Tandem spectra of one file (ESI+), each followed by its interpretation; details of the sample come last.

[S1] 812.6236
184.035 9
184.072 100
185.079 9
208.101 7
272.070 5
344.244 4 C18H34NO5+
370.338 4
744.973 7
753.560 6
794.717 4
809.591 10
810.517 6
810.588 43
812.626 21 precursor
Best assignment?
[M+H]+ of PC 38:3, C46H86NO8P (rule-based lipid annotation). Eluted at 552 s.

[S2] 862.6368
110.068 21
123.113 22
127.089 20
184.075 56
216.003 22
237.995 18
256.254 18
264.210 22
264.269 100 C18H34N+
265.273 33
269.117 26
274.780 25
284.278 26
285.816 18
368.962 23
479.311 20 C24H48O7P+
503.520 29 C35H67O+
516.275 19 C25H43NO8P+
520.500 36
520.513 37 C34H66NO2+
538.520 50
539.478 20
539.511 27 C34H67O4+
541.513 17
558.517 19
649.360 20
654.618 22
676.519 25
682.562 25
726.536 17
844.609 71
845.620 46
847.611 19
858.628 27
859.587 35
860.619 25
Which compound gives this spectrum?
Level 3: PC 42:6 | C50H88NO8P | [M+H]+. Sum composition; the individual chains are not resolved. Eluted at 511 s.

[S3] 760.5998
184.073 100 C5H15NO4P+
185.077 8
Annotation?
Ion C42H83NO8P+, likely [M+H]+ of C42H82NO8P; structure open. Class: Glycerophospholipids. (p = 0.98). Eluted at 509 s.

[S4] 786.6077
184.074 100 C5H15NO4P+
185.083 5 C9H13O4+
783.186 19
783.581 9
784.183 23
784.584 7
786.599 45 precursor
What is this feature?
The ion is C44H85NO8P+. Class: Glycerophospholipids. (p = 0.99). Eluted at 520 s.

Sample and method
Species: Homo sapiens
Mass spectrometer: maXis
Preparation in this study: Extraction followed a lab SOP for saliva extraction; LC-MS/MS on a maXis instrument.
Study design: Cultures of human cells and their media were analysed by LC-MS on a maXis instrument.
Material: cell culture
Method: maXis
Project: Human cell cultures
Tags: cell cultures, media
